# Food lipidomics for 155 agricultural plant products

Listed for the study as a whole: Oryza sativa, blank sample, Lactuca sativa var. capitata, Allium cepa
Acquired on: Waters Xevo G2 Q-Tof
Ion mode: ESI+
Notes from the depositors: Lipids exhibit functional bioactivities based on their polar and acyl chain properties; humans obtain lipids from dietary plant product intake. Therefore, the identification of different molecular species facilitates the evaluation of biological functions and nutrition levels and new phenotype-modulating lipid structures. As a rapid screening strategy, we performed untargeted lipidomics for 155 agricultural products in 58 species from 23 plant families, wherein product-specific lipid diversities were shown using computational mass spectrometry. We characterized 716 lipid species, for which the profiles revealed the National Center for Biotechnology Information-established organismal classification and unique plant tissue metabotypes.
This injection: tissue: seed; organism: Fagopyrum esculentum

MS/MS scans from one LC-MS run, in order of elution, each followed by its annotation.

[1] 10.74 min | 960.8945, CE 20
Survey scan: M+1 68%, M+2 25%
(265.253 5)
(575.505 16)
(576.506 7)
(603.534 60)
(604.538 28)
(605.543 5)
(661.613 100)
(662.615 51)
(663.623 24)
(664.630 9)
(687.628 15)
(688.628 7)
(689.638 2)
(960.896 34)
[M+NH4]+ of TG 58:2, C61H114O6 (rule-based lipid annotation).
Peak assignments: 960.896 precursor; 688.628 C44H82NO4+; 687.628 C45H83O4+; 664.630 C42H82NO4+; 663.623 C43H83O4+; 661.613 C43H81O4+; 603.534 C39H71O4+; 575.505 C37H67O4+; 265.253 C18H33O+

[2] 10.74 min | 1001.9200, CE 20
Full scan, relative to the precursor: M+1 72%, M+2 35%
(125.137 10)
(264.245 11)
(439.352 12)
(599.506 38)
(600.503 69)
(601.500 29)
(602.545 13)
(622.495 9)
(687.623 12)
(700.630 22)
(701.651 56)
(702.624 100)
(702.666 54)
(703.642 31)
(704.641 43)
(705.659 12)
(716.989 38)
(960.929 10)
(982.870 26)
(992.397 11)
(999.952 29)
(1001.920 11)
The ion is C63H121N2O6+. Another ion of the same compound would help confirm this.
Peak assignments: 1001.920 precursor; 702.666 C42H88NO6+; 602.545 C39H72NO3+; 439.352 C25H47N2O4+

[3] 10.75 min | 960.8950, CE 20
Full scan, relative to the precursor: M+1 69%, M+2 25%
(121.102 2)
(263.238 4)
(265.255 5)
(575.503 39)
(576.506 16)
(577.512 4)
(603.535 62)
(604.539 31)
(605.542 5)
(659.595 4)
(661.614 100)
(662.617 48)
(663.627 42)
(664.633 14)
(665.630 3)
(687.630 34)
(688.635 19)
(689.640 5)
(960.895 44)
triacylglycerol; TG 58:2; C61H114O6; [M+NH4]+.
Peak assignments: 960.895 precursor; 687.630 C45H83O4+; 663.627 C43H83O4+; 661.614 C43H81O4+; 603.535 C39H71O4+; 575.503 C37H67O4+; 265.255 C18H33O+

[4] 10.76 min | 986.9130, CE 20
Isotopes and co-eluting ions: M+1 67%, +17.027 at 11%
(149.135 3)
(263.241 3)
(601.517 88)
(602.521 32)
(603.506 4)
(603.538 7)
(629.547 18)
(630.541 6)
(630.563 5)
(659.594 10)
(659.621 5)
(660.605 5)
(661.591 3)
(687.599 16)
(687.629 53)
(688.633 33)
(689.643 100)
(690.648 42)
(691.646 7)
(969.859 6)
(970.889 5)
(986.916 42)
[M+NH4]+ of TG 60:3, C63H116O6 (rule-based lipid annotation).
Peak assignments: 986.916 precursor; 689.643 C45H85O4+; 687.629 C45H83O4+; 659.621 C40H83O6+; 659.594 C43H79O4+; 630.563 C37H76NO6+; 630.541 C40H72NO4+; 629.547 C41H73O4+; 603.538 C39H71O4+; 601.517 C39H69O4+

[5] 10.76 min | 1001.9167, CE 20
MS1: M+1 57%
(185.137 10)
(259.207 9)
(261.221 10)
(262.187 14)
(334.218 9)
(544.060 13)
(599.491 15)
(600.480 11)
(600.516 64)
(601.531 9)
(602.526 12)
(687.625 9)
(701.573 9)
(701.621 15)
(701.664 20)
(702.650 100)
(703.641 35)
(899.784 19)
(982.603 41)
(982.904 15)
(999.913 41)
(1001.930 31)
The ion is C63H121N2O6+. Another ion of the same compound would help confirm this.
Peak assignments: 1001.930 precursor; 703.641 C44H83N2O4+; 701.664 C43H89O6+; 701.621 C44H81N2O4+; 601.531 C38H69N2O3+; 600.516 C35H70NO6+; 334.218 C23H28NO+; 261.221 C18H29O+; 259.207 C18H27O+

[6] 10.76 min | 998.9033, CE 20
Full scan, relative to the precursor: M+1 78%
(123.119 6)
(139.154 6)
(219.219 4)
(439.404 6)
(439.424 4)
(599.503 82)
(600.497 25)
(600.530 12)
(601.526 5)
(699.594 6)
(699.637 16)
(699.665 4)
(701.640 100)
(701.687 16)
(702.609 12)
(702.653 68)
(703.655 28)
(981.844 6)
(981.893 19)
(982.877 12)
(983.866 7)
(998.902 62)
The ion is C64H120NO6+.
Peak assignments: 998.902 precursor; 982.877 C63H116NO6+; 981.893 C64H117O6+; 702.609 C44H80NO5+; 701.687 C47H89O3+; 701.640 C46H85O4+; 699.594 C45H79O5+; 600.530 C39H70NO3+; 600.497 C38H66NO4+; 599.503 C39H67O4+

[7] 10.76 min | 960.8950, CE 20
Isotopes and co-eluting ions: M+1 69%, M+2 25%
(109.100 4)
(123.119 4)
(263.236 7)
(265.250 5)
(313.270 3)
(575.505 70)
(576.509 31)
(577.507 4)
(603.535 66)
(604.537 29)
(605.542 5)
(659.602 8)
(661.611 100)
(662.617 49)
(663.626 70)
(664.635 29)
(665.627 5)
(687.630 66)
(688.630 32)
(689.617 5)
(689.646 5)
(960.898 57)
The ion is C61H118NO6+. Class: Glycerolipids.
Peak assignments: 960.898 precursor; 689.646 C45H85O4+; 688.630 C44H82NO4+; 687.630 C45H83O4+; 663.626 C43H83O4+; 661.611 C43H81O4+; 659.602 C43H79O4+; 603.535 C39H71O4+; 575.505 C37H67O4+; 265.250 C18H33O+; 263.236 C18H31O+; 109.100 C8H13+

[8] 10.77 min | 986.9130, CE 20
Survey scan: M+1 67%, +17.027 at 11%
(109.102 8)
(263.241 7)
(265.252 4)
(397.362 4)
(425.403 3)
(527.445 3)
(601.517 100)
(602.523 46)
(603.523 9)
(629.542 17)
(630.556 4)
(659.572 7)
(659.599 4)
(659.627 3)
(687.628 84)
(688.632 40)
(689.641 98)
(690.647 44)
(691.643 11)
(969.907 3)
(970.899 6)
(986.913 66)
[M+NH4]+ of TG 60:3, C63H116O6 (rule-based lipid annotation).
Peak assignments: 986.913 precursor; 689.641 C45H85O4+; 687.628 C45H83O4+; 659.599 C43H79O4+; 601.517 C39H69O4+; 265.252 C18H33O+; 109.102 C8H13+

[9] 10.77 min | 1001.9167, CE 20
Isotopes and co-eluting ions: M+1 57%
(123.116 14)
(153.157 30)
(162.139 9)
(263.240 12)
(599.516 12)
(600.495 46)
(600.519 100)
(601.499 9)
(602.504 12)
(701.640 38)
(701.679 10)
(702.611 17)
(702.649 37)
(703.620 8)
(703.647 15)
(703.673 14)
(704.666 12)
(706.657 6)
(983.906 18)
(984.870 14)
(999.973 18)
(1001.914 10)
The ion is C63H121N2O6+. Another ion of the same compound would help confirm this.
Peak assignments: 1001.914 precursor; 983.906 C63H119N2O5+; 703.673 C45H87N2O3+; 703.620 C45H83O5+; 600.519 C35H70NO6+; 123.116 C9H15+

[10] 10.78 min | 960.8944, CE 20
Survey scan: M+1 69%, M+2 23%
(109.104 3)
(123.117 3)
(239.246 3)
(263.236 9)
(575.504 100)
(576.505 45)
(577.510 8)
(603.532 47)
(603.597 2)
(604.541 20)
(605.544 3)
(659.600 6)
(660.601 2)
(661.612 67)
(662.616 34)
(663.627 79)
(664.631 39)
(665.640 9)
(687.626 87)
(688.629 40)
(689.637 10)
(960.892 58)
The ion is C61H118NO6+. Class: Glycerolipids.
Peak assignments: 960.892 precursor; 687.626 C45H83O4+; 665.640 C43H85O4+; 663.627 C43H83O4+; 661.612 C43H81O4+; 659.600 C43H79O4+; 603.532 C39H71O4+; 575.504 C37H67O4+; 263.236 C18H31O+

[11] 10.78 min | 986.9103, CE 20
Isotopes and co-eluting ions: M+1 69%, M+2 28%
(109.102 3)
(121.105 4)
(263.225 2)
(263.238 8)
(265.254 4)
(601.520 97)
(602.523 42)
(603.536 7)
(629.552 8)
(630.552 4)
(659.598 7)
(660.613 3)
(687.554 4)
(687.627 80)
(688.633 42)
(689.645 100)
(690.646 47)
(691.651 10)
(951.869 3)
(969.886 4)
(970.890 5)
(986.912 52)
The ion is C63H120NO6+. Class: Glycerolipids.
Peak assignments: 986.912 precursor; 969.886 C63H117O6+; 689.645 C45H85O4+; 687.627 C45H83O4+; 659.598 C43H79O4+; 629.552 C41H73O4+; 603.536 C39H71O4+; 601.520 C39H69O4+; 265.254 C18H33O+; 263.238 C18H31O+

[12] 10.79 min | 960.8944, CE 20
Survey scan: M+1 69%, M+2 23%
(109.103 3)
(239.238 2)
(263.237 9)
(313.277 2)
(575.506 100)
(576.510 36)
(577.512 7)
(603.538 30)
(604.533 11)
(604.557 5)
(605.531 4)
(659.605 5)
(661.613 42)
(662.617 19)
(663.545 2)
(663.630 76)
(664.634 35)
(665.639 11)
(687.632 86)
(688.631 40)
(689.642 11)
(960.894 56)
Lipid: TG 58:2 (C61H114O6, [M+NH4]+).
Peak assignments: 960.894 precursor; 689.642 C45H85O4+; 687.632 C45H83O4+; 663.630 C43H83O4+; 661.613 C43H81O4+; 604.533 C38H70NO4+; 603.538 C39H71O4+; 575.506 C37H67O4+; 263.237 C18H31O+
